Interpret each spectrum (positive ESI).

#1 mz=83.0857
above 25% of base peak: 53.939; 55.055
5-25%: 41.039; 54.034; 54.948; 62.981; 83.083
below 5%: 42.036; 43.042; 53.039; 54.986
The ion is C6H11+. Confidence 0.94.
Assigned peaks: 41.039: C3H5+ loss of C3H6; 53.039: C4H5+ loss of C2H6; 55.055: C4H7+ loss of C2H4

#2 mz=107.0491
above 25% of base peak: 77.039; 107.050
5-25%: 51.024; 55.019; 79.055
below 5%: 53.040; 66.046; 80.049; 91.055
The ion is C7H7O+. Confidence 1.00.
Assigned peaks: 51.024: C4H3+ loss of C3H4O; 53.040: C4H5+ loss of C3H2O; 55.019: C3H3O+ loss of C4H4; 77.039: C6H5+ loss of CH2O; 79.055: C6H7+ loss of CO; 107.050: C7H7O+ (precursor)

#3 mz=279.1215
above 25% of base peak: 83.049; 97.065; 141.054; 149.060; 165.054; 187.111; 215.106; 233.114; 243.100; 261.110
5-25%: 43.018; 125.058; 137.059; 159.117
The ion is C15H19O5+. Confidence 1.00.
Assigned peaks: 43.018: C2H3O+; 83.049: C5H7O+ loss of C10H12O4; 97.065: C6H9O+ loss of C9H10O4; 137.059: C8H9O2+ loss of C7H10O3; 141.054: C7H9O3+ loss of C8H10O2; 149.060: C9H9O2+ loss of C6H10O3; 159.117: C12H15+ loss of C3H4O5; 165.054: C9H9O3+ loss of C6H10O2; 187.111: C13H15O+ loss of C2H4O4; 215.106: C14H15O2+ loss of CH2O2 + H2O; 243.100: C15H15O3+ loss of 2 H2O; 261.110: C15H17O4+ loss of H2O

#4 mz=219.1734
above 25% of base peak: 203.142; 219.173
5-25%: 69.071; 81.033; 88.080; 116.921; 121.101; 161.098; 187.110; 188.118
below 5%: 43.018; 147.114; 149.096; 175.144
The ion is C15H23O+. Confidence 0.97.
Assigned peaks: 43.018: C2H3O+ loss of C13H20; 69.071: C5H9+ loss of C10H14O; 81.033: C5H5O+ loss of C10H18; 121.101: C9H13+ loss of C6H10O; 149.096: C10H13O+ loss of C5H10; 203.142: C14H19O+ loss of CH4; 219.173: C15H23O+ (precursor)

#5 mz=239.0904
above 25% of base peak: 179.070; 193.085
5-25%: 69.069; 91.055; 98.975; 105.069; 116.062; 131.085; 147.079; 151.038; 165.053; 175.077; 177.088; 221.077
C12H15O5+; most likely C12H14O5 as [M+H]+. No structure assigned. Confidence 0.77.
Chance of each structure for C12H14O5 [M+H]+: 3-carboxy-4-methyl-5-propylene-2-furanpropanoic acid, CC=Cc1oc(CCC(=O)O)c(C(=O)O)c1C (40%); 3,4-dimethyl-5-carboxyethyl-2-furanacrylic acid, Cc1c(C=CC(=O)O)oc(CCC(=O)O)c1C (5%); other (55%)
Assigned peaks: 69.069: C5H9+ loss of C7H6O5; 91.055: C7H7+ loss of C5H8O5; 105.069: C8H9+ loss of C4H6O5; 131.085: C10H11+ loss of C2H4O5; 151.038: C8H7O3+ loss of C4H8O2; 165.053: C9H9O3+ loss of C3H6O2; 179.070: C10H11O3+ loss of C2H4O2; 193.085: C11H13O3+ loss of CH2O2

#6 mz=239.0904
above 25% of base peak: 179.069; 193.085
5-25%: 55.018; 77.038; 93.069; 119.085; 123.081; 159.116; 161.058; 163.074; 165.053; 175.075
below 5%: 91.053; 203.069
C12H15O5+; most likely C12H14O5 as [M+H]+. No structure assigned. Confidence 0.78.
Chance of each structure for C12H14O5 [M+H]+: 3-carboxy-4-methyl-5-propylene-2-furanpropanoic acid, CC=Cc1oc(CCC(=O)O)c(C(=O)O)c1C (40%); 3,4-dimethyl-5-carboxyethyl-2-furanacrylic acid, Cc1c(C=CC(=O)O)oc(CCC(=O)O)c1C (5%); other (55%)
Assigned peaks: 55.018: C3H3O+ loss of C9H12O4; 77.038: C6H5+ loss of C6H10O5; 91.053: C7H7+ loss of C5H8O5; 93.069: C7H9+ loss of C5H6O5; 119.085: C9H11+ loss of C3H4O5; 123.081: C8H11O+ loss of C4H4O4; 163.074: C10H11O2+ loss of C2H4O3; 165.053: C9H9O3+ loss of C3H6O2; 175.075: C11H11O2+ loss of CH2O2 + H2O; 179.069: C10H11O3+ loss of C2H4O2; 193.085: C11H13O3+ loss of CH2O2; 203.069: C12H11O3+ loss of 2 H2O

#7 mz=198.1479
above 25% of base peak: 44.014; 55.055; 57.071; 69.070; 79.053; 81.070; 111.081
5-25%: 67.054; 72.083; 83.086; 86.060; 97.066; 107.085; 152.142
The ion is C11H20NO2+. Confidence 0.99.
Chance of each structure for C11H19NO2 [M+H]+: azacyclododecane-2,12-dione, O=C1CCCCCCCCCC(=O)N1 (13%); other (87%)
Assigned peaks: 44.014: CH2NO+ loss of C10H18O; 55.055: C4H7+ loss of C7H13NO2; 57.071: C4H9+ loss of C7H11NO2; 67.054: C5H7+ loss of C6H13NO2; 69.070: C5H9+ loss of C6H11NO2; 79.053: C6H7+ loss of C5H13NO2; 81.070: C6H9+ loss of C5H11NO2; 83.086: C6H11+ loss of C5H9NO2; 86.060: C4H8NO+ loss of C7H12O; 97.066: C6H9O+ loss of C5H11NO; 107.085: C8H11+ loss of C3H9NO2; 111.081: C7H11O+ loss of C4H9NO; 152.142: C10H18N+ loss of CH2O2

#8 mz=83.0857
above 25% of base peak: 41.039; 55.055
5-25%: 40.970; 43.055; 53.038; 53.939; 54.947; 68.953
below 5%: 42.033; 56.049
The ion is C6H11+. Confidence 0.94.
Assigned peaks: 41.039: C3H5+ loss of C3H6; 43.055: C3H7+ loss of C3H4; 53.038: C4H5+ loss of C2H6; 55.055: C4H7+ loss of C2H4

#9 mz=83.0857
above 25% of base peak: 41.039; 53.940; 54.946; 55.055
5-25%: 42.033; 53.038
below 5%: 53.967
The ion is C6H11+. Confidence 0.94.
Assigned peaks: 41.039: C3H5+ loss of C3H6; 53.038: C4H5+ loss of C2H6; 55.055: C4H7+ loss of C2H4

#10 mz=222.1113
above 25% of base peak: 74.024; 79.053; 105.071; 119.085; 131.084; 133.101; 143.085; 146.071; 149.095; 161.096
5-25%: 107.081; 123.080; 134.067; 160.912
C12H15NO3, [M+H]+: Metaxalone or an isomer (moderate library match). Cc1cc(C)cc(OCC2CNC(=O)O2)c1. (Benzenoids > Phenol ethers).
Assigned peaks: 74.024: C2H4NO2+ loss of C10H12O; 79.053: C6H7+ loss of C6H9NO3; 105.071: C8H9+ loss of C4H7NO3; 119.085: C9H11+ loss of C3H5NO3; 123.080: C8H11O+ loss of C4H5NO2; 131.084: C10H11+ loss of C2H5NO3; 133.101: C10H13+ loss of C2H3NO3; 143.085: C11H11+ loss of CH5NO3; 149.095: C10H13O+ loss of C2H3NO2; 161.096: C11H13O+ loss of CH3NO2

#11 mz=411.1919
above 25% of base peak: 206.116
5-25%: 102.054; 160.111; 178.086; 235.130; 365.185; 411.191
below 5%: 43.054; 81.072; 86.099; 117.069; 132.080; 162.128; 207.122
Quinaprilat, CC(NC(CCc1ccccc1)C(=O)O)C(=O)N1Cc2ccccc2CC1C(=O)O or a close isomer (C23H26N2O5, [M+H]+). Class: Carboxylic acids and derivatives. Confidence 0.95.
Chance of each structure for C23H26N2O5 [M+H]+: Quinaprilat, CC(NC(CCc1ccccc1)C(=O)O)C(=O)N1Cc2ccccc2CC1C(=O)O (95%); other (5%)
Assigned peaks: 102.054: C4H8NO2+; 132.080: C9H10N+; 160.111: C11H14N+; 178.086: C10H12NO2+; 206.116: C12H16NO2+; 365.185: C22H25N2O3+ loss of CH2O2; 411.191: C23H27N2O5+ (precursor)

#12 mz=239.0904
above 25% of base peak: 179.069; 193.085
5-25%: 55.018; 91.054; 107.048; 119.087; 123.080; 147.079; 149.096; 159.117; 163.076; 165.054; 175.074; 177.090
C12H15O5+; most likely C12H14O5 as [M+H]+. No structure assigned. Confidence 0.77.
Chance of each structure for C12H14O5 [M+H]+: 3-carboxy-4-methyl-5-propylene-2-furanpropanoic acid, CC=Cc1oc(CCC(=O)O)c(C(=O)O)c1C (40%); 3,4-dimethyl-5-carboxyethyl-2-furanacrylic acid, Cc1c(C=CC(=O)O)oc(CCC(=O)O)c1C (5%); other (55%)
Assigned peaks: 55.018: C3H3O+ loss of C9H12O4; 91.054: C7H7+ loss of C5H8O5; 107.048: C7H7O+ loss of C5H8O4; 123.080: C8H11O+ loss of C4H4O4; 147.079: C10H11O+ loss of C2H4O4; 149.096: C10H13O+ loss of C2H2O4; 163.076: C10H11O2+ loss of C2H4O3; 165.054: C9H9O3+ loss of C3H6O2; 177.090: C11H13O2+ loss of CH2O3; 179.069: C10H11O3+ loss of C2H4O2; 193.085: C11H13O3+ loss of CH2O2

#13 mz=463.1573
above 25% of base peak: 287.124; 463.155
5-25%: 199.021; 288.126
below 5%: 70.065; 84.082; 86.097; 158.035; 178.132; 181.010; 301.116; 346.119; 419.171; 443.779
C21H28NaO10+; most likely C21H28O10 as [M+Na]+. No structure assigned. Confidence 0.92.
Chance of each structure for C21H28O10 [M+Na]+: gamma-CEHC glucuronide, Cc1c(OC2OC(C(=O)O)C(O)C(O)C2O)cc2c(c1C)OC(C)(CCC(=O)O)CC2 (44%); other (56%)
Assigned peaks: 181.010: C6H6NaO5+; 199.021: C6H8NaO6+; 287.124: C15H20NaO4+ loss of C6H8O6; 463.155: C21H28NaO10+ (precursor)

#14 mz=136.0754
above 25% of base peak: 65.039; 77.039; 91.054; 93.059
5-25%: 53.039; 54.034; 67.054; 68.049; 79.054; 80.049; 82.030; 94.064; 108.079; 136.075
The ion is C8H10NO+. Confidence 1.00.
Assigned peaks: 53.039: C4H5+ loss of C4H5NO; 54.034: C3H4N+ loss of C5H6O; 65.039: C5H5+ loss of C3H5NO; 67.054: C5H7+ loss of C3H3NO; 68.049: C4H6N+ loss of C4H4O; 77.039: C6H5+ loss of C2H5NO; 79.054: C6H7+ loss of C2H3NO; 80.049: C5H6N+ loss of C3H4O; 91.054: C7H7+ loss of CH3NO; 136.075: C8H10NO+ (precursor)

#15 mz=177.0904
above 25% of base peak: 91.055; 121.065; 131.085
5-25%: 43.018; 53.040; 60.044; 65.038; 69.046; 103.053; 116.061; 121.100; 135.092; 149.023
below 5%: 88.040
C11H13O2+; most likely C11H12O2 as [M+H]+. No structure assigned. Confidence 0.93.
Chance of each structure for C11H12O2 [M+H]+: 5,6,7,8-tetrahydro-2-naphthoic acid, O=C(O)c1ccc2c(c1)CCCC2 (34%); (2-benzylcyclopropyl) formate, O=COC1CC1Cc1ccccc1 (5%); other (61%)
Assigned peaks: 43.018: C2H3O+ loss of C9H10O; 65.038: C5H5+ loss of C6H8O2; 91.055: C7H7+ loss of C4H6O2; 103.053: C8H7+ loss of C3H6O2; 116.061: C9H8+•; 121.065: C8H9O+ loss of C3H4O; 121.100: C9H13+ loss of C2O2; 131.085: C10H11+ loss of CH2O2

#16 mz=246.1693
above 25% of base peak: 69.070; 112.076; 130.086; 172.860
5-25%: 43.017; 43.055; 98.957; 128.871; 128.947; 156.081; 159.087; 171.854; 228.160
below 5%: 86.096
The ion is C12H24NO4+. Confidence 1.00.
Assigned peaks: 43.017: C2H3O+; 43.055: C3H7+; 69.070: C5H9+ loss of C7H15NO4; 86.096: C5H12N+ loss of C7H12O4; 112.076: C6H10NO+ loss of C6H14O3; 130.086: C6H12NO2+ loss of C6H12O2; 228.160: C12H22NO3+ loss of H2O

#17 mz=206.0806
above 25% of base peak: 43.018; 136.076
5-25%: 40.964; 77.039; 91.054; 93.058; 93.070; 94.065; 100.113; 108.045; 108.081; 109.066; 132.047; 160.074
The ion is C11H12NO3+. Confidence 0.98.
Chance of each structure for C11H11NO3 [M+H]+: N-(4-acetylphenyl)-2-oxopropanamide, CC(=O)C(=O)Nc1ccc(C(C)=O)cc1 (10%); other (90%)
Assigned peaks: 43.018: C2H3O+ loss of C9H9NO2; 77.039: C6H5+ loss of C5H7NO3; 91.054: C7H7+ loss of C4H5NO3; 93.070: C7H9+ loss of C4H3NO3; 94.065: C6H8N+ loss of C5H4O3; 108.045: C6H6NO+ loss of C5H6O2; 108.081: C7H10N+ loss of C4H2O3; 136.076: C8H10NO+ loss of C3H2O2; 160.074: C10H10NO+ loss of CH2O2

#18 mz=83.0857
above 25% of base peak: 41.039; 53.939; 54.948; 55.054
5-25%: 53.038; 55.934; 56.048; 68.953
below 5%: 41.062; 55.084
The ion is C6H11+. Confidence 0.94.
Assigned peaks: 41.039: C3H5+ loss of C3H6; 53.038: C4H5+ loss of C2H6; 55.054: C4H7+ loss of C2H4

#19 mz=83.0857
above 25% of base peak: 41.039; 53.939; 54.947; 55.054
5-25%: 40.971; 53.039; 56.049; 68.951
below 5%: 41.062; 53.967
The ion is C6H11+. Confidence 0.94.
Assigned peaks: 41.039: C3H5+ loss of C3H6; 53.039: C4H5+ loss of C2H6; 55.054: C4H7+ loss of C2H4

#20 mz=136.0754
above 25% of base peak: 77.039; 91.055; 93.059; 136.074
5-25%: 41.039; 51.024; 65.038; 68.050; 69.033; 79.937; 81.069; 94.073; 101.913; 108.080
The ion is C8H10NO+. Confidence 1.00.
Assigned peaks: 41.039: C3H5+ loss of C5H5NO; 51.024: C4H3+ loss of C4H7NO; 65.038: C5H5+ loss of C3H5NO; 68.050: C4H6N+ loss of C4H4O; 69.033: C4H5O+ loss of C4H5N; 77.039: C6H5+ loss of C2H5NO; 81.069: C6H9+ loss of C2HNO; 91.055: C7H7+ loss of CH3NO; 108.080: C7H10N+ loss of CO; 136.074: C8H10NO+ (precursor)

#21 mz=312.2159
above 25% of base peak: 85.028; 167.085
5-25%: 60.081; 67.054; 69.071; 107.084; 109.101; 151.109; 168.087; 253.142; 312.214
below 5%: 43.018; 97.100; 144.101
acylcarnitine; CAR 10:2; C17H29NO4; [M+H]+.
Assigned peaks: 43.018: C2H3O+; 60.081: C3H10N+; 67.054: C5H7+; 69.071: C5H9+; 85.028: C4H5O2+; 107.084: C8H11+; 109.101: C8H13+; 167.085: C13H11+ loss of C4H19NO4; 253.142: C14H21O4+ loss of C3H9N; 312.214: C17H30NO4+ (precursor)

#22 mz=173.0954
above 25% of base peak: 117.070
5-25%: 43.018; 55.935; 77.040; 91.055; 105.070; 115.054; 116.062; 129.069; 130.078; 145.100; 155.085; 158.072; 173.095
C12H13O+; most likely C12H12O as [M+H]+. No structure assigned. Confidence 0.86.
Assigned peaks: 43.018: C2H3O+ loss of C10H10; 77.040: C6H5+ loss of C6H8O; 91.055: C7H7+ loss of C5H6O; 105.070: C8H9+ loss of C4H4O; 115.054: C9H7+ loss of C3H6O; 117.070: C9H9+ loss of C3H4O; 129.069: C10H9+ loss of C2H4O; 130.078: C10H10+•; 145.100: C11H13+ loss of CO; 155.085: C12H11+ loss of H2O; 158.072: C11H10O+•; 173.095: C12H13O+ (precursor)

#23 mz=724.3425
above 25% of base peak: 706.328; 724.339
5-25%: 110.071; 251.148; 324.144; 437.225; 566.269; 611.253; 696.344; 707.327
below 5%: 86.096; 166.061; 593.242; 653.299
C34H46N9O9+; most likely C34H45N9O9 as [M+H]+. No structure assigned. Class: Carboxylic acids and derivatives. Confidence 0.93.
Chance of each structure for C34H45N9O9 [M+H]+: CCC(C)C1NC(=O)C(Cc2cnc[nH]2)NC(=O)C(Cc2c[nH]c3ccccc23)NC(=O)C(CCC(=O)O)NC(=O)C(CO)NC(=O)C(C)NC1=O (in silico) (6%); CC(C)CC1NC(=O)C(C)NC(=O)C(CO)NC(=O)C(CCC(=O)O)NC(=O)C(Cc2c[nH]c3ccccc23)NC(=O)C(Cc2cnc[nH]2)NC1=O (in silico) (4%); other (90%)
Assigned peaks: 86.096: C5H12N+; 110.071: C5H8N3+; 166.061: C7H8N3O2+; 593.242: C28H33N8O7+ loss of C6H13NO2; 611.253: C28H35N8O8+ loss of C6H11NO; 653.299: C31H41N8O8+ loss of C3H5NO; 696.344: C33H46N9O8+ loss of CO; 706.328: C34H44N9O8+ loss of H2O; 724.339: C34H46N9O9+ (precursor)

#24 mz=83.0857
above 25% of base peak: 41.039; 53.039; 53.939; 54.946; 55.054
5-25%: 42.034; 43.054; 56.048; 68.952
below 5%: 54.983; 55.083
The ion is C6H11+. Confidence 0.94.
Assigned peaks: 41.039: C3H5+ loss of C3H6; 43.054: C3H7+ loss of C3H4; 53.039: C4H5+ loss of C2H6; 55.054: C4H7+ loss of C2H4

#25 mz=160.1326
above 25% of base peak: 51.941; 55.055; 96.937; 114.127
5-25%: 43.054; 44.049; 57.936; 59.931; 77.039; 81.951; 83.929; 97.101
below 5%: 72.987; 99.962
The ion is C8H18NO2+. Confidence 1.00.
Assigned peaks: 43.054: C3H7+ loss of C5H11NO2; 44.049: C2H6N+ loss of C6H12O2; 55.055: C4H7+ loss of C4H11NO2; 77.039: C6H5+ loss of C2H13NO2; 97.101: C7H13+ loss of CH5NO2; 114.127: C7H16N+ loss of CH2O2

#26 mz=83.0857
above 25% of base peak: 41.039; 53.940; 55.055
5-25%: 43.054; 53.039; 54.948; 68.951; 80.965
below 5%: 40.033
The ion is C6H11+. Confidence 0.94.
Assigned peaks: 41.039: C3H5+ loss of C3H6; 43.054: C3H7+ loss of C3H4; 53.039: C4H5+ loss of C2H6; 55.055: C4H7+ loss of C2H4

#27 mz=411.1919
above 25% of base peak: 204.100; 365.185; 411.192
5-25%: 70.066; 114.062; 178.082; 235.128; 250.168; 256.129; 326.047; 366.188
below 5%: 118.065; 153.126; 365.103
The ion is C23H27N2O5+. Confidence 0.99.
Chance of each structure for C23H26N2O5 [M+H]+: COC(=O)CN1C(=O)C(NC(CCc2ccccc2)C(=O)O)CCc2ccccc21 (in silico) (11%); other (89%)
Assigned peaks: 118.065: C8H8N+; 153.126: C10H17O+; 204.100: C12H14NO2+; 235.128: C9H19N2O5+ loss of C14H8; 365.185: C22H25N2O3+ loss of CH2O2; 411.192: C23H27N2O5+ (precursor)

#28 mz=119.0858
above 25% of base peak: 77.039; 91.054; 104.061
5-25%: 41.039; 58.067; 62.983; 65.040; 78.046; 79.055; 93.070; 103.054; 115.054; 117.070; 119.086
The ion is C9H11+. Class: Benzene and substituted derivatives. Confidence 1.00.
Assigned peaks: 41.039: C3H5+ loss of C6H6; 65.040: C5H5+ loss of C4H6; 77.039: C6H5+ loss of C3H6; 79.055: C6H7+ loss of C3H4; 91.054: C7H7+ loss of C2H4; 93.070: C7H9+ loss of C2H2; 103.054: C8H7+ loss of CH4; 104.061: C8H8+•; 119.086: C9H11+ (precursor)

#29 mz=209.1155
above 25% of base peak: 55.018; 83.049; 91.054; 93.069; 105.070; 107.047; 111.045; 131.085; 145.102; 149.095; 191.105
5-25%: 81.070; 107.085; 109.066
The ion is C12H17O3+. Confidence 1.00.
Assigned peaks: 55.018: C3H3O+ loss of C9H14O2; 81.070: C6H9+ loss of C6H8O3; 83.049: C5H7O+ loss of C7H10O2; 91.054: C7H7+ loss of C5H10O3; 93.069: C7H9+ loss of C5H8O3; 105.070: C8H9+ loss of C4H8O3; 107.085: C8H11+ loss of C4H6O3; 109.066: C7H9O+ loss of C5H8O2; 111.045: C6H7O2+ loss of C6H10O; 131.085: C10H11+ loss of C2H6O3; 145.102: C11H13+ loss of CH2O2 + H2O; 149.095: C10H13O+ loss of C2H4O2; 191.105: C12H15O2+ loss of H2O

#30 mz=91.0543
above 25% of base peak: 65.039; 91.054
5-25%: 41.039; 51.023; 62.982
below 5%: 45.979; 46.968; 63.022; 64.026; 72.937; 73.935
The ion is C7H7+. Confidence 0.99.
Assigned peaks: 41.039: C3H5+ loss of C4H2; 51.023: C4H3+ loss of C3H4; 65.039: C5H5+ loss of C2H2; 91.054: C7H7+ (precursor)

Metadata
Source: Homo sapiens
Instrument: 6545 Q-TOF LC/MS
Study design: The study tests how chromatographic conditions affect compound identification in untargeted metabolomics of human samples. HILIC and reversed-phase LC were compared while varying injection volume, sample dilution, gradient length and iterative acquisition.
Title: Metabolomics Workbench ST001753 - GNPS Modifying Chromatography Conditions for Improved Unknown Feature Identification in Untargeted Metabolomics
Tags: GNPS
MassIVE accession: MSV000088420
